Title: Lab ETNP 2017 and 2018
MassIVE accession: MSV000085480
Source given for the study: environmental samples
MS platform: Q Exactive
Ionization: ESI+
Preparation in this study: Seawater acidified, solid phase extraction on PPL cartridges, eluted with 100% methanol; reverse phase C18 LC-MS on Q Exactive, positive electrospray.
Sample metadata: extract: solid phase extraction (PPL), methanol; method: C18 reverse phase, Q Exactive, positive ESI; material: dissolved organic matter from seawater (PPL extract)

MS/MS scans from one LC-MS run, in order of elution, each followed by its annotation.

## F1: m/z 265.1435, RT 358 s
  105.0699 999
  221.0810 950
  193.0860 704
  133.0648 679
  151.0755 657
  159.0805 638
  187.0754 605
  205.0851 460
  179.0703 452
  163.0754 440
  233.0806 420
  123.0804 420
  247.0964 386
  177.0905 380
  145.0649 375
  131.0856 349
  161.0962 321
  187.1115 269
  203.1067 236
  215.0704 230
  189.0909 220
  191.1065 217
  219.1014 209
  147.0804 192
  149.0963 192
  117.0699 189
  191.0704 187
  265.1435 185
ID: Ion formula C15H21O4+; adduct and structure open.
Assigned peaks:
105.0699 C8H9+ (loss of C7H12O4)
117.0699 C9H9+ (loss of C6H12O4)
123.0804 C8H11O+ (loss of C7H10O3)
131.0856 C10H11+ (loss of C5H10O4)
133.0648 C9H9O+ (loss of C6H12O3)
145.0649 C10H9O+ (loss of C5H12O3)
147.0804 C10H11O+ (loss of C5H10O3)
149.0963 C10H13O+ (loss of C5H8O3)
151.0755 C9H11O2+ (loss of C6H10O2)
159.0805 C11H11O+ (loss of C4H10O3)
161.0962 C11H13O+ (loss of C4H8O3)
163.0754 C10H11O2+ (loss of C5H10O2)
177.0905 C11H13O2+ (loss of C4H8O2)
179.0703 C10H11O3+ (loss of C5H10O)
187.0754 C12H11O2+ (loss of C3H10O2)
187.1115 C13H15O+ (loss of C2H6O3)
189.0909 C12H13O2+ (loss of C3H8O2)
191.0704 C11H11O3+ (loss of C4H10O)
191.1065 C12H15O2+ (loss of C3H6O2)
193.0860 C11H13O3+ (loss of C4H8O)
203.1067 C13H15O2+ (loss of C2H6O2)
205.0851 C12H13O3+ (loss of C3H8O)
219.1014 C13H15O3+ (loss of C2H6O)
221.0810 C12H13O4+ (loss of C3H8)
265.1435 C15H21O4+ precursor

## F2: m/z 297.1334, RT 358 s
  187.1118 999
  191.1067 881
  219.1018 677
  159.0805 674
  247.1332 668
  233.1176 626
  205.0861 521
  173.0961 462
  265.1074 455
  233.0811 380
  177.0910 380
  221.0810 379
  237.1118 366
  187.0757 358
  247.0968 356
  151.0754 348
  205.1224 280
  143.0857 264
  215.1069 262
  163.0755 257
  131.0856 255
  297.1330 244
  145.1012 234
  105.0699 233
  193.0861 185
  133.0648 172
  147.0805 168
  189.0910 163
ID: Likely formula C15H20O6 ([M+H]+, ion C15H21O6+).
Assigned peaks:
105.0699 C8H9+ (loss of C7H12O6)
131.0856 C10H11+ (loss of C5H10O6)
133.0648 C9H9O+ (loss of C6H12O5)
143.0857 C11H11+ (loss of C4H10O6)
145.1012 C11H13+ (loss of C4H8O6)
147.0805 C10H11O+ (loss of C5H10O5)
151.0754 C9H11O2+ (loss of C6H10O4)
159.0805 C11H11O+ (loss of C4H10O5)
163.0755 C10H11O2+ (loss of C5H10O4)
173.0961 C12H13O+ (loss of C3H8O5)
177.0910 C11H13O2+ (loss of C4H8O4)
187.0757 C12H11O2+ (loss of C3H10O4)
187.1118 C13H15O+ (loss of C2H6O5)
189.0910 C12H13O2+ (loss of C3H8O4)
191.1067 C12H15O2+ (loss of C3H6O4)
193.0861 C11H13O3+ (loss of C4H8O3)
205.0861 C12H13O3+ (loss of C3H8O3)
205.1224 C13H17O2+ (loss of C2H4O4)
215.1069 C14H15O2+ (loss of CH6O4)
219.1018 C13H15O3+ (loss of C2H6O3)
221.0810 C12H13O4+ (loss of C3H8O2)
233.0811 C13H13O4+ (loss of C2H8O2)
233.1176 C14H17O3+ (loss of CH2O2 + H2O)
237.1118 C13H17O4+ (loss of C2H4O2)
247.0968 C14H15O4+ (loss of CH6O2)
265.1074 C14H17O5+ (loss of CH4O)
297.1330 C15H21O6+ precursor

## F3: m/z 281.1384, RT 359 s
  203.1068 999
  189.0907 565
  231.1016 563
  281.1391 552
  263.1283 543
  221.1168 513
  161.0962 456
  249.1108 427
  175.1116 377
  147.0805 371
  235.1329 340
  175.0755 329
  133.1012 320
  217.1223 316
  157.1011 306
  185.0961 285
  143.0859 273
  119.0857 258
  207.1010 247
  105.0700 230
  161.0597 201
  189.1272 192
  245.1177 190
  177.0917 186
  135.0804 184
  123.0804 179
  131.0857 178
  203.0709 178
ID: Ion formula C15H21O5+; adduct and structure open.
Assigned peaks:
105.0700 C8H9+ (loss of C7H12O5)
119.0857 C9H11+ (loss of C6H10O5)
123.0804 C8H11O+ (loss of C7H10O4)
131.0857 C10H11+ (loss of C5H10O5)
133.1012 C10H13+ (loss of C5H8O5)
135.0804 C9H11O+ (loss of C6H10O4)
143.0859 C11H11+ (loss of C4H10O5)
147.0805 C10H11O+ (loss of C5H10O4)
157.1011 C12H13+ (loss of C3H8O5)
161.0597 C10H9O2+ (loss of C5H12O3)
161.0962 C11H13O+ (loss of C4H8O4)
175.0755 C11H11O2+ (loss of C4H10O3)
175.1116 C12H15O+ (loss of C3H6O4)
177.0917 C11H13O2+ (loss of C4H8O3)
185.0961 C13H13O+ (loss of C2H8O4)
189.0907 C12H13O2+ (loss of C3H8O3)
189.1272 C13H17O+ (loss of C2H4O4)
203.0709 C12H11O3+ (loss of C3H10O2)
203.1068 C13H15O2+ (loss of C2H6O3)
207.1010 C12H15O3+ (loss of C3H6O2)
217.1223 C14H17O2+ (loss of CH2O2 + H2O)
221.1168 C13H17O3+ (loss of C2H4O2)
231.1016 C14H15O3+ (loss of CH6O2)
235.1329 C14H19O3+ (loss of CH2O2)
245.1177 C15H17O3+ (loss of 2 H2O)
263.1283 C15H19O4+ (loss of H2O)
281.1391 C15H21O5+ precursor

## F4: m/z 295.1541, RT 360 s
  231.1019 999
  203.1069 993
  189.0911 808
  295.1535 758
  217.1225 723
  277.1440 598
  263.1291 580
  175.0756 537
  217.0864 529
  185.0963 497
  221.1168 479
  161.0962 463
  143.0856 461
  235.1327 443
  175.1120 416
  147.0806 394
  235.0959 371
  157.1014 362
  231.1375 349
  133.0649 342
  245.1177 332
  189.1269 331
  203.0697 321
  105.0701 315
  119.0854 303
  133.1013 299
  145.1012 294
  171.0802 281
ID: Ion formula C16H23O5+; adduct and structure open.
Assigned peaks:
105.0701 C8H9+ (loss of C8H14O5)
119.0854 C9H11+ (loss of C7H12O5)
133.0649 C9H9O+ (loss of C7H14O4)
133.1013 C10H13+ (loss of C6H10O5)
143.0856 C11H11+ (loss of C5H12O5)
145.1012 C11H13+ (loss of C5H10O5)
147.0806 C10H11O+ (loss of C6H12O4)
157.1014 C12H13+ (loss of C4H10O5)
161.0962 C11H13O+ (loss of C5H10O4)
175.0756 C11H11O2+ (loss of C5H12O3)
175.1120 C12H15O+ (loss of C4H8O4)
185.0963 C13H13O+ (loss of C3H10O4)
189.0911 C12H13O2+ (loss of C4H10O3)
189.1269 C13H17O+ (loss of C3H6O4)
203.1069 C13H15O2+ (loss of C3H8O3)
217.0864 C13H13O3+ (loss of C3H10O2)
217.1225 C14H17O2+ (loss of C2H6O3)
221.1168 C13H17O3+ (loss of C3H6O2)
231.1019 C14H15O3+ (loss of C2H8O2)
231.1375 C15H19O2+ (loss of CH2O2 + H2O)
235.0959 C13H15O4+ (loss of C3H8O)
235.1327 C14H19O3+ (loss of C2H4O2)
245.1177 C15H17O3+ (loss of CH6O2)
277.1440 C16H21O4+ (loss of H2O)
295.1535 C16H23O5+ precursor

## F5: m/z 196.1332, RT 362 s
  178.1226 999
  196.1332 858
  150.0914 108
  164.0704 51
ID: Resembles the [M+H]+ spectrum of Dimetofrine (CNCC(O)c1cc(OC)c(O)c(OC)c1, m/z 228.1230); the precursor differs by -O2. Likely C11H17NO2, observed as [M+H]+. Treat the relationship as a lead only.
Assigned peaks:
150.0914 C9H12NO+ (loss of C2H6O)
178.1226 C11H16NO+ (loss of H2O)
196.1332 C11H18NO2+ precursor

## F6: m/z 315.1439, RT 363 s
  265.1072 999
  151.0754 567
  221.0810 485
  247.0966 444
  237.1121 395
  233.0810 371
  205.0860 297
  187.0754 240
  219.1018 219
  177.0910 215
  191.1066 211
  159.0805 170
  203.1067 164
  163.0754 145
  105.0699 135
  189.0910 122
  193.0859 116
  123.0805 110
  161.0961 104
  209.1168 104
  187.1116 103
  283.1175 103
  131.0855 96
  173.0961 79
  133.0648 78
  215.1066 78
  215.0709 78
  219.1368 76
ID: Likely formula C15H22O7 ([M+H]+, ion C15H23O7+).
Assigned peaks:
105.0699 C8H9+
123.0805 C8H11O+ (loss of C7H12O6)
131.0855 C10H11+ (loss of C5H12O7)
133.0648 C9H9O+ (loss of C6H14O6)
151.0754 C9H11O2+ (loss of C6H12O5)
159.0805 C11H11O+ (loss of C4H12O6)
161.0961 C11H13O+ (loss of C4H10O6)
163.0754 C10H11O2+ (loss of C5H12O5)
173.0961 C12H13O+ (loss of C3H10O6)
177.0910 C11H13O2+ (loss of C4H10O5)
187.0754 C12H11O2+ (loss of C3H12O5)
187.1116 C13H15O+ (loss of C2H8O6)
189.0910 C12H13O2+ (loss of C3H10O5)
191.1066 C12H15O2+ (loss of C3H8O5)
193.0859 C11H13O3+ (loss of C4H10O4)
203.1067 C13H15O2+ (loss of C2H8O5)
205.0860 C12H13O3+ (loss of C3H10O4)
209.1168 C12H17O3+ (loss of C3H6O4)
215.0709 C13H11O3+ (loss of C2H12O4)
215.1066 C14H15O2+ (loss of CH8O5)
219.1018 C13H15O3+ (loss of C2H8O4)
221.0810 C12H13O4+ (loss of C3H10O3)
233.0810 C13H13O4+ (loss of C2H10O3)
237.1121 C13H17O4+ (loss of C2H6O3)
247.0966 C14H15O4+ (loss of CH8O3)
265.1072 C14H17O5+ (loss of CH6O2)
283.1175 C14H19O6+ (loss of CH4O)

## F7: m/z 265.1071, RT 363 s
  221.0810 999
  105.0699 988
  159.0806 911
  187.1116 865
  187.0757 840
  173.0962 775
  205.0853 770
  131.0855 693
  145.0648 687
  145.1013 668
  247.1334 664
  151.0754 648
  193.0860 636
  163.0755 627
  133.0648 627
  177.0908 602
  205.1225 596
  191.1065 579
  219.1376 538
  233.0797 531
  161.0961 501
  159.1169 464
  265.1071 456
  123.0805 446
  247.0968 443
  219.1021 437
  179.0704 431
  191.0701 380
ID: Ion formula C14H17O5+; adduct and structure open.
Assigned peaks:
105.0699 C8H9+ (loss of C6H8O5)
123.0805 C8H11O+ (loss of C6H6O4)
131.0855 C10H11+ (loss of C4H6O5)
133.0648 C9H9O+ (loss of C5H8O4)
145.0648 C10H9O+ (loss of C4H8O4)
145.1013 C11H13+ (loss of C3H4O5)
151.0754 C9H11O2+ (loss of C5H6O3)
159.0806 C11H11O+ (loss of C3H6O4)
159.1169 C12H15+ (loss of C2H2O5)
161.0961 C11H13O+ (loss of C3H4O4)
163.0755 C10H11O2+ (loss of C4H6O3)
173.0962 C12H13O+ (loss of C2H4O4)
177.0908 C11H13O2+ (loss of C3H4O3)
179.0704 C10H11O3+ (loss of C4H6O2)
187.0757 C12H11O2+ (loss of C2H6O3)
187.1116 C13H15O+ (loss of CH2O4)
191.0701 C11H11O3+ (loss of C3H6O2)
191.1065 C12H15O2+ (loss of C2H2O3)
193.0860 C11H13O3+ (loss of C3H4O2)
205.0853 C12H13O3+ (loss of C2H4O2)
219.1021 C13H15O3+ (loss of CH2O2)
221.0810 C12H13O4+ (loss of C2H4O)
247.0968 C14H15O4+ (loss of H2O)
265.1071 C14H17O5+ precursor

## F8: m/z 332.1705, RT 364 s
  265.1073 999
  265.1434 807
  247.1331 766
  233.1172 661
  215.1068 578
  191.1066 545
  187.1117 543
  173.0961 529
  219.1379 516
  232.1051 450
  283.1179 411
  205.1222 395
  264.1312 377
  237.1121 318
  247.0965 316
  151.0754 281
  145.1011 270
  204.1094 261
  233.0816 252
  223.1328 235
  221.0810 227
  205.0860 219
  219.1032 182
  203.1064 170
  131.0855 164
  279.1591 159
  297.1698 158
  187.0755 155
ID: Likely formula C15H22O7 ([M+NH4]+, ion C15H26NO7+).
Assigned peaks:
131.0855 C10H11+
145.1011 C11H13+ (loss of C4H13NO7)
151.0754 C9H11O2+ (loss of C6H15NO5)
173.0961 C12H13O+ (loss of C3H13NO6)
187.0755 C12H11O2+ (loss of C3H15NO5)
187.1117 C13H15O+ (loss of C2H11NO6)
191.1066 C12H15O2+ (loss of C3H11NO5)
203.1064 C13H15O2+ (loss of C2H11NO5)
205.0860 C12H13O3+ (loss of C3H13NO4)
205.1222 C13H17O2+ (loss of C2H9NO5)
215.1068 C14H15O2+ (loss of CH11NO5)
219.1379 C14H19O2+ (loss of CH7NO5)
221.0810 C12H13O4+ (loss of C3H13NO3)
223.1328 C13H19O3+ (loss of C2H7NO4)
233.0816 C13H13O4+ (loss of C2H13NO3)
233.1172 C14H17O3+ (loss of CH9NO4)
237.1121 C13H17O4+ (loss of C2H9NO3)
247.0965 C14H15O4+ (loss of CH11NO3)
265.1073 C14H17O5+ (loss of CH9NO2)
283.1179 C14H19O6+ (loss of CH7NO)

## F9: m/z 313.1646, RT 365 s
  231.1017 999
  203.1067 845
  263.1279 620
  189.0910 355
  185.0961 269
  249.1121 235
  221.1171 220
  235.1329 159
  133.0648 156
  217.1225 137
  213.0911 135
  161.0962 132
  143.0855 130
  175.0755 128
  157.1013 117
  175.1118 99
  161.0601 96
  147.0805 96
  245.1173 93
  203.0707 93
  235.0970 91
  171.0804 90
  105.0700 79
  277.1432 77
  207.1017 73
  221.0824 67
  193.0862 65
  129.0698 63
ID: Ion formula C16H25O6+; adduct and structure open.
Assigned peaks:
105.0700 C8H9+
129.0698 C10H9+ (loss of C6H16O6)
133.0648 C9H9O+ (loss of C7H16O5)
143.0855 C11H11+ (loss of C5H14O6)
147.0805 C10H11O+ (loss of C6H14O5)
157.1013 C12H13+ (loss of C4H12O6)
161.0601 C10H9O2+ (loss of C6H16O4)
161.0962 C11H13O+ (loss of C5H12O5)
171.0804 C12H11O+ (loss of C4H14O5)
175.1118 C12H15O+ (loss of C4H10O5)
185.0961 C13H13O+ (loss of C3H12O5)
193.0862 C11H13O3+ (loss of C5H12O3)
203.1067 C13H15O2+ (loss of C3H10O4)
207.1017 C12H15O3+ (loss of C4H10O3)
213.0911 C14H13O2+ (loss of C2H12O4)
217.1225 C14H17O2+ (loss of C2H8O4)
221.1171 C13H17O3+ (loss of C3H8O3)
231.1017 C14H15O3+ (loss of C2H10O3)
235.0970 C13H15O4+ (loss of C3H10O2)
235.1329 C14H19O3+ (loss of C2H6O3)
245.1173 C15H17O3+ (loss of CH8O3)
249.1121 C14H17O4+ (loss of C2H8O2)
263.1279 C15H19O4+ (loss of CH6O2)
277.1432 C16H21O4+ (loss of 2 H2O)

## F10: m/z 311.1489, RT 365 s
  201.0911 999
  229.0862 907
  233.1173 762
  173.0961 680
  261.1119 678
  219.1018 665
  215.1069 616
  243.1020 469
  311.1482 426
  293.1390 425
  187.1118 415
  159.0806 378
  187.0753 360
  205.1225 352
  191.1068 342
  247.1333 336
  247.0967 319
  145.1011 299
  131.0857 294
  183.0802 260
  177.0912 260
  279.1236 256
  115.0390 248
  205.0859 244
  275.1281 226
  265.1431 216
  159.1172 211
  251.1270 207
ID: Ion formula C16H23O6+; adduct and structure open.
Assigned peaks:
115.0390 C5H7O3+ (loss of C11H16O3)
131.0857 C10H11+ (loss of C6H12O6)
145.1011 C11H13+ (loss of C5H10O6)
159.0806 C11H11O+ (loss of C5H12O5)
159.1172 C12H15+ (loss of C4H8O6)
173.0961 C12H13O+ (loss of C4H10O5)
177.0912 C11H13O2+ (loss of C5H10O4)
183.0802 C13H11O+ (loss of C3H12O5)
187.1118 C13H15O+ (loss of C3H8O5)
191.1068 C12H15O2+ (loss of C4H8O4)
201.0911 C13H13O2+ (loss of C3H10O4)
205.0859 C12H13O3+ (loss of C4H10O3)
205.1225 C13H17O2+ (loss of C3H6O4)
215.1069 C14H15O2+ (loss of C2H8O4)
219.1018 C13H15O3+ (loss of C3H8O3)
229.0862 C14H13O3+ (loss of C2H10O3)
233.1173 C14H17O3+ (loss of C2H6O3)
243.1020 C15H15O3+ (loss of CH8O3)
247.0967 C14H15O4+ (loss of C2H8O2)
247.1333 C15H19O3+ (loss of CH2O2 + H2O)
251.1270 C14H19O4+ (loss of C2H4O2)
261.1119 C15H17O4+ (loss of CH6O2)
265.1431 C15H21O4+ (loss of CH2O2)
275.1281 C16H19O4+ (loss of 2 H2O)
279.1236 C15H19O5+ (loss of CH4O)
293.1390 C16H21O5+ (loss of H2O)
311.1482 C16H23O6+ precursor

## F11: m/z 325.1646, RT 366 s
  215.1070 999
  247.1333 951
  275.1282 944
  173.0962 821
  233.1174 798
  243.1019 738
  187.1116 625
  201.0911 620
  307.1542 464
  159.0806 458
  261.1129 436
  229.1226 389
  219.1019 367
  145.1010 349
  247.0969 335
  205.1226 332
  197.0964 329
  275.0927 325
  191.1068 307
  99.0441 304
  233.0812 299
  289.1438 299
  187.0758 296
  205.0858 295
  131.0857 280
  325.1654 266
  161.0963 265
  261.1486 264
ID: Likely formula C17H24O6 ([M+H]+, ion C17H25O6+).
Assigned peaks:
99.0441 C5H7O2+
131.0857 C10H11+ (loss of C7H14O6)
145.1010 C11H13+ (loss of C6H12O6)
159.0806 C11H11O+ (loss of C6H14O5)
161.0963 C11H13O+ (loss of C6H12O5)
173.0962 C12H13O+ (loss of C5H12O5)
187.1116 C13H15O+ (loss of C4H10O5)
191.1068 C12H15O2+ (loss of C5H10O4)
197.0964 C14H13O+ (loss of C3H12O5)
205.0858 C12H13O3+ (loss of C5H12O3)
205.1226 C13H17O2+ (loss of C4H8O4)
215.1070 C14H15O2+ (loss of C3H10O4)
219.1019 C13H15O3+ (loss of C4H10O3)
229.1226 C15H17O2+ (loss of C2H8O4)
233.1174 C14H17O3+ (loss of C3H8O3)
243.1019 C15H15O3+ (loss of C2H10O3)
247.0969 C14H15O4+ (loss of C3H10O2)
247.1333 C15H19O3+ (loss of C2H6O3)
261.1129 C15H17O4+ (loss of C2H8O2)
261.1486 C16H21O3+ (loss of CH2O2 + H2O)
275.1282 C16H19O4+ (loss of CH6O2)
289.1438 C17H21O4+ (loss of 2 H2O)
307.1542 C17H23O5+ (loss of H2O)
325.1654 C17H25O6+ precursor

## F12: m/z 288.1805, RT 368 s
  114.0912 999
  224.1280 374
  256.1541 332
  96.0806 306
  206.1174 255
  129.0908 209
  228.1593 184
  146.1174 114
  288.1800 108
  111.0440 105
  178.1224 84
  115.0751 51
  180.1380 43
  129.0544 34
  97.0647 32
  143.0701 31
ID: Likely formula C14H25NO5 ([M+H]+, ion C14H26NO5+).
Candidates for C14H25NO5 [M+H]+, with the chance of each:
COC(=O)CCCCCNC(=O)CCCCCC(=O)O (in silico) (10%)
COC(=O)CCCCCNC(=O)CCCCC(=O)OC (in silico) (5%)
not listed (85%)
Assigned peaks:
96.0806 C6H10N+ (loss of C8H16O5)
111.0440 C6H7O2+ (loss of C8H19NO3)
114.0912 C6H12NO+ (loss of C8H14O4)
115.0751 C6H11O2+ (loss of C8H15NO3)
129.0908 C7H13O2+ (loss of C7H13NO3)
146.1174 C7H16NO2+ (loss of C7H10O3)
178.1224 C11H16NO+ (loss of C3H10O4)
180.1380 C11H18NO+ (loss of C3H8O4)
206.1174 C12H16NO2+ (loss of C2H10O3)
224.1280 C12H18NO3+ (loss of C2H8O2)
228.1593 C12H22NO3+ (loss of C2H4O2)
256.1541 C13H22NO4+ (loss of CH4O)
288.1800 C14H26NO5+ precursor

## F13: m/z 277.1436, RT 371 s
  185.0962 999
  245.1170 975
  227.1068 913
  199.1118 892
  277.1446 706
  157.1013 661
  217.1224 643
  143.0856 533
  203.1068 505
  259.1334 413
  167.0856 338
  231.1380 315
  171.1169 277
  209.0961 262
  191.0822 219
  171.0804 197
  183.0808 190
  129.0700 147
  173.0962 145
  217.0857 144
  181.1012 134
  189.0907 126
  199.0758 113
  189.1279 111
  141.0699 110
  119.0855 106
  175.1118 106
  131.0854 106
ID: Ion formula C16H21O4+; adduct and structure open.
Assigned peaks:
119.0855 C9H11+ (loss of C7H10O4)
129.0700 C10H9+ (loss of C6H12O4)
131.0854 C10H11+ (loss of C6H10O4)
141.0699 C11H9+ (loss of C5H12O4)
143.0856 C11H11+ (loss of C5H10O4)
157.1013 C12H13+ (loss of C4H8O4)
167.0856 C13H11+ (loss of C3H10O4)
171.0804 C12H11O+ (loss of C4H10O3)
171.1169 C13H15+ (loss of C3H6O4)
173.0962 C12H13O+ (loss of C4H8O3)
175.1118 C12H15O+ (loss of C4H6O3)
181.1012 C14H13+ (loss of C2H8O4)
183.0808 C13H11O+ (loss of C3H10O3)
185.0962 C13H13O+ (loss of C3H8O3)
189.0907 C12H13O2+ (loss of C4H8O2)
189.1279 C13H17O+ (loss of C3H4O3)
199.0758 C13H11O2+ (loss of C3H10O2)
199.1118 C14H15O+ (loss of C2H6O3)
203.1068 C13H15O2+ (loss of C3H6O2)
209.0961 C15H13O+ (loss of CH8O3)
217.0857 C13H13O3+ (loss of C3H8O)
217.1224 C14H17O2+ (loss of C2H4O2)
227.1068 C15H15O2+ (loss of CH6O2)
231.1380 C15H19O2+ (loss of CH2O2)
245.1170 C15H17O3+ (loss of CH4O)
259.1334 C16H19O3+ (loss of H2O)
277.1446 C16H21O4+ precursor

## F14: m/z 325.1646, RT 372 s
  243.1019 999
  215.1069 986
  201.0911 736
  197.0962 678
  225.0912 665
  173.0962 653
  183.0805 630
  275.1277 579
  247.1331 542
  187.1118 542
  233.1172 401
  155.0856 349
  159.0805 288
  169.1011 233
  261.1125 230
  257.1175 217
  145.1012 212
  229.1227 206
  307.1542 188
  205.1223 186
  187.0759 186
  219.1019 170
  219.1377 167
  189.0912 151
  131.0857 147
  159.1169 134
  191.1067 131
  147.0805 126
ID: Likely formula C17H24O6 ([M+H]+, ion C17H25O6+).
Assigned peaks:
131.0857 C10H11+ (loss of C7H14O6)
145.1012 C11H13+ (loss of C6H12O6)
147.0805 C10H11O+ (loss of C7H14O5)
155.0856 C12H11+ (loss of C5H14O6)
159.0805 C11H11O+ (loss of C6H14O5)
159.1169 C12H15+ (loss of C5H10O6)
169.1011 C13H13+ (loss of C4H12O6)
173.0962 C12H13O+ (loss of C5H12O5)
187.1118 C13H15O+ (loss of C4H10O5)
189.0912 C12H13O2+ (loss of C5H12O4)
191.1067 C12H15O2+ (loss of C5H10O4)
197.0962 C14H13O+ (loss of C3H12O5)
205.1223 C13H17O2+ (loss of C4H8O4)
215.1069 C14H15O2+ (loss of C3H10O4)
219.1019 C13H15O3+ (loss of C4H10O3)
219.1377 C14H19O2+ (loss of C3H6O4)
225.0912 C15H13O2+ (loss of C2H12O4)
229.1227 C15H17O2+ (loss of C2H8O4)
233.1172 C14H17O3+ (loss of C3H8O3)
243.1019 C15H15O3+ (loss of C2H10O3)
247.1331 C15H19O3+ (loss of C2H6O3)
257.1175 C16H17O3+ (loss of CH8O3)
261.1125 C15H17O4+ (loss of C2H8O2)
275.1277 C16H19O4+ (loss of CH6O2)
307.1542 C17H23O5+ (loss of H2O)

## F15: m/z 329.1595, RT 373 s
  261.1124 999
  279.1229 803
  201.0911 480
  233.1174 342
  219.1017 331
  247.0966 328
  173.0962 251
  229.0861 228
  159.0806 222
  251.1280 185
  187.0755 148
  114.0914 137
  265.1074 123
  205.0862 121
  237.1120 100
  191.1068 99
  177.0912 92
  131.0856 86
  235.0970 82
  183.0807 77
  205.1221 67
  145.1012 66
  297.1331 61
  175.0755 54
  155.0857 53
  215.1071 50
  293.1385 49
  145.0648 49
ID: Likely formula C16H24O7 ([M+H]+, ion C16H25O7+).
Assigned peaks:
131.0856 C10H11+ (loss of C6H14O7)
145.0648 C10H9O+ (loss of C6H16O6)
145.1012 C11H13+ (loss of C5H12O7)
155.0857 C12H11+ (loss of C4H14O7)
159.0806 C11H11O+ (loss of C5H14O6)
173.0962 C12H13O+ (loss of C4H12O6)
175.0755 C11H11O2+ (loss of C5H14O5)
177.0912 C11H13O2+ (loss of C5H12O5)
183.0807 C13H11O+ (loss of C3H14O6)
191.1068 C12H15O2+ (loss of C4H10O5)
201.0911 C13H13O2+ (loss of C3H12O5)
205.1221 C13H17O2+ (loss of C3H8O5)
215.1071 C14H15O2+ (loss of C2H10O5)
219.1017 C13H15O3+ (loss of C3H10O4)
229.0861 C14H13O3+ (loss of C2H12O4)
233.1174 C14H17O3+ (loss of C2H8O4)
235.0970 C13H15O4+ (loss of C3H10O3)
237.1120 C13H17O4+ (loss of C3H8O3)
247.0966 C14H15O4+ (loss of C2H10O3)
251.1280 C14H19O4+ (loss of C2H6O3)
261.1124 C15H17O4+ (loss of CH8O3)
265.1074 C14H17O5+ (loss of C2H8O2)
279.1229 C15H19O5+ (loss of CH6O2)
293.1385 C16H21O5+ (loss of 2 H2O)
297.1331 C15H21O6+ (loss of CH4O)

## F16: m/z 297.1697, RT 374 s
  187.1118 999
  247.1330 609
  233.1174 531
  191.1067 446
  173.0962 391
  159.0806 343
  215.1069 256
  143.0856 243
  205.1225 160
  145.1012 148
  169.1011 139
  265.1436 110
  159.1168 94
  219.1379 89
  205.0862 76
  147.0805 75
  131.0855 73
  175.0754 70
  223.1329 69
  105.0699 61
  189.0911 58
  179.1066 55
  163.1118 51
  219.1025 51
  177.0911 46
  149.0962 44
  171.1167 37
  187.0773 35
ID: Likely formula C16H24O5 ([M+H]+, ion C16H25O5+).
Assigned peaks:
105.0699 C8H9+ (loss of C8H16O5)
131.0855 C10H11+ (loss of C6H14O5)
143.0856 C11H11+ (loss of C5H14O5)
145.1012 C11H13+ (loss of C5H12O5)
147.0805 C10H11O+ (loss of C6H14O4)
149.0962 C10H13O+ (loss of C6H12O4)
159.0806 C11H11O+ (loss of C5H14O4)
159.1168 C12H15+ (loss of C4H10O5)
163.1118 C11H15O+ (loss of C5H10O4)
169.1011 C13H13+ (loss of C3H12O5)
177.0911 C11H13O2+ (loss of C5H12O3)
179.1066 C11H15O2+ (loss of C5H10O3)
187.1118 C13H15O+ (loss of C3H10O4)
191.1067 C12H15O2+ (loss of C4H10O3)
205.1225 C13H17O2+ (loss of C3H8O3)
215.1069 C14H15O2+ (loss of C2H10O3)
219.1025 C13H15O3+ (loss of C3H10O2)
219.1379 C14H19O2+ (loss of C2H6O3)
223.1329 C13H19O3+ (loss of C3H6O2)
233.1174 C14H17O3+ (loss of C2H8O2)
247.1330 C15H19O3+ (loss of CH6O2)
265.1436 C15H21O4+ (loss of CH4O)

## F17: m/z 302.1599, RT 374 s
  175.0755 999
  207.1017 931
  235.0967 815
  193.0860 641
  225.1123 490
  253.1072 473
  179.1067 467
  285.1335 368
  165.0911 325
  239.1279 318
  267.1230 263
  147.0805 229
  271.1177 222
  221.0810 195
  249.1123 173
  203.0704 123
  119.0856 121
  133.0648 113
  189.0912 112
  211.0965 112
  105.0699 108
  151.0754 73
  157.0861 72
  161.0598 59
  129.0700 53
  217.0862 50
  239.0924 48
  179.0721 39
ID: Likely formula C14H20O6 ([M+NH4]+, ion C14H24NO6+).
Assigned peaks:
105.0699 C8H9+ (loss of C6H15NO6)
119.0856 C9H11+ (loss of C5H13NO6)
129.0700 C10H9+ (loss of C4H15NO6)
133.0648 C9H9O+ (loss of C5H15NO5)
147.0805 C10H11O+ (loss of C4H13NO5)
151.0754 C9H11O2+ (loss of C5H13NO4)
157.0861 C8H13O3+ (loss of C6H11NO3)
161.0598 C10H9O2+ (loss of C4H15NO4)
165.0911 C10H13O2+ (loss of C4H11NO4)
175.0755 C11H11O2+ (loss of C3H13NO4)
179.1067 C11H15O2+ (loss of C3H9NO4)
189.0912 C12H13O2+ (loss of C2H11NO4)
193.0860 C11H13O3+ (loss of C3H11NO3)
203.0704 C12H11O3+ (loss of C2H13NO3)
207.1017 C12H15O3+ (loss of C2H9NO3)
211.0965 C11H15O4+ (loss of C3H9NO2)
217.0862 C13H13O3+ (loss of CH11NO3)
221.0810 C12H13O4+ (loss of C2H11NO2)
225.1123 C12H17O4+ (loss of C2H7NO2)
235.0967 C13H15O4+ (loss of CH9NO2)
239.0924 C12H15O5+ (loss of C2H9NO)
239.1279 C13H19O4+ (loss of CH5NO2)
249.1123 C14H17O4+ (loss of 2 H2O + NH3)
253.1072 C13H17O5+ (loss of CH7NO)
267.1230 C14H19O5+ (loss of H2O + NH3)
271.1177 C13H19O6+ (loss of CH5N)
285.1335 C14H21O6+ (loss of NH3)

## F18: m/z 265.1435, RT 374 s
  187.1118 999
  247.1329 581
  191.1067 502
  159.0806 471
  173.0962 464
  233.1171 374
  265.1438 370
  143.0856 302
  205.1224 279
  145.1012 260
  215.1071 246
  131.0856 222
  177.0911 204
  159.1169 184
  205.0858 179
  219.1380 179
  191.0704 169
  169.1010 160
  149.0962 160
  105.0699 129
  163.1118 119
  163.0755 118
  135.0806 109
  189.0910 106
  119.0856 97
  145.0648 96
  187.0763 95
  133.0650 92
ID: Ion formula C15H21O4+; adduct and structure open.
Assigned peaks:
105.0699 C8H9+ (loss of C7H12O4)
119.0856 C9H11+ (loss of C6H10O4)
131.0856 C10H11+ (loss of C5H10O4)
133.0650 C9H9O+ (loss of C6H12O3)
135.0806 C9H11O+ (loss of C6H10O3)
143.0856 C11H11+ (loss of C4H10O4)
145.0648 C10H9O+ (loss of C5H12O3)
145.1012 C11H13+ (loss of C4H8O4)
149.0962 C10H13O+ (loss of C5H8O3)
159.0806 C11H11O+ (loss of C4H10O3)
159.1169 C12H15+ (loss of C3H6O4)
163.0755 C10H11O2+ (loss of C5H10O2)
163.1118 C11H15O+ (loss of C4H6O3)
169.1010 C13H13+ (loss of C2H8O4)
173.0962 C12H13O+ (loss of C3H8O3)
177.0911 C11H13O2+ (loss of C4H8O2)
187.0763 C12H11O2+ (loss of C3H10O2)
187.1118 C13H15O+ (loss of C2H6O3)
189.0910 C12H13O2+ (loss of C3H8O2)
191.0704 C11H11O3+ (loss of C4H10O)
191.1067 C12H15O2+ (loss of C3H6O2)
205.0858 C12H13O3+ (loss of C3H8O)
205.1224 C13H17O2+ (loss of C2H4O2)
215.1071 C14H15O2+ (loss of CH6O2)
219.1380 C14H19O2+ (loss of CH2O2)
233.1171 C14H17O3+ (loss of CH4O)
247.1329 C15H19O3+ (loss of H2O)
265.1438 C15H21O4+ precursor

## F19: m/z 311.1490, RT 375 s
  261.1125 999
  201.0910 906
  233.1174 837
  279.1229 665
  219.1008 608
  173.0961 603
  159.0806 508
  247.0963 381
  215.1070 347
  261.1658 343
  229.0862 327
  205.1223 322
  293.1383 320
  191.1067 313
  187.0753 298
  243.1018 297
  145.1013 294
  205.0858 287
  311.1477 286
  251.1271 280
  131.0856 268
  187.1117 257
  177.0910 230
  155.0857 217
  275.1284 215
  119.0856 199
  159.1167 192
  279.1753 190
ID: Likely formula C16H22O6 ([M+H]+, ion C16H23O6+).
Assigned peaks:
119.0856 C9H11+ (loss of C7H12O6)
131.0856 C10H11+ (loss of C6H12O6)
145.1013 C11H13+ (loss of C5H10O6)
155.0857 C12H11+ (loss of C4H12O6)
159.0806 C11H11O+ (loss of C5H12O5)
159.1167 C12H15+ (loss of C4H8O6)
173.0961 C12H13O+ (loss of C4H10O5)
177.0910 C11H13O2+ (loss of C5H10O4)
187.1117 C13H15O+ (loss of C3H8O5)
191.1067 C12H15O2+ (loss of C4H8O4)
201.0910 C13H13O2+ (loss of C3H10O4)
205.0858 C12H13O3+ (loss of C4H10O3)
205.1223 C13H17O2+ (loss of C3H6O4)
215.1070 C14H15O2+ (loss of C2H8O4)
219.1008 C13H15O3+ (loss of C3H8O3)
229.0862 C14H13O3+ (loss of C2H10O3)
233.1174 C14H17O3+ (loss of C2H6O3)
243.1018 C15H15O3+ (loss of CH8O3)
247.0963 C14H15O4+ (loss of C2H8O2)
251.1271 C14H19O4+ (loss of C2H4O2)
261.1125 C15H17O4+ (loss of CH6O2)
275.1284 C16H19O4+ (loss of 2 H2O)
279.1229 C15H19O5+ (loss of CH4O)
293.1383 C16H21O5+ (loss of H2O)
311.1477 C16H23O6+ precursor

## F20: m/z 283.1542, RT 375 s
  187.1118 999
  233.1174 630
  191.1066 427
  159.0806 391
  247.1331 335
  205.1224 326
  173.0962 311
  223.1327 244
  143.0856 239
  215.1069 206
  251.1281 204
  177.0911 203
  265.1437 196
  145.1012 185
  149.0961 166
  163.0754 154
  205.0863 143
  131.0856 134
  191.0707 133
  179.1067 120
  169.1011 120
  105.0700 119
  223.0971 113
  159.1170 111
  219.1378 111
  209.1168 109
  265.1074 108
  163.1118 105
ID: Ion formula C15H23O5+; adduct and structure open.
Assigned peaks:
105.0700 C8H9+ (loss of C7H14O5)
131.0856 C10H11+ (loss of C5H12O5)
143.0856 C11H11+ (loss of C4H12O5)
145.1012 C11H13+ (loss of C4H10O5)
149.0961 C10H13O+ (loss of C5H10O4)
159.1170 C12H15+ (loss of C3H8O5)
163.0754 C10H11O2+ (loss of C5H12O3)
163.1118 C11H15O+ (loss of C4H8O4)
169.1011 C13H13+ (loss of C2H10O5)
173.0962 C12H13O+ (loss of C3H10O4)
177.0911 C11H13O2+ (loss of C4H10O3)
179.1067 C11H15O2+ (loss of C4H8O3)
187.1118 C13H15O+ (loss of C2H8O4)
191.1066 C12H15O2+ (loss of C3H8O3)
205.0863 C12H13O3+ (loss of C3H10O2)
205.1224 C13H17O2+ (loss of C2H6O3)
209.1168 C12H17O3+ (loss of C3H6O2)
215.1069 C14H15O2+ (loss of CH8O3)
219.1378 C14H19O2+ (loss of CH2O2 + H2O)
223.0971 C12H15O4+ (loss of C3H8O)
223.1327 C13H19O3+ (loss of C2H4O2)
233.1174 C14H17O3+ (loss of CH6O2)
247.1331 C15H19O3+ (loss of 2 H2O)
251.1281 C14H19O4+ (loss of CH4O)
265.1437 C15H21O4+ (loss of H2O)
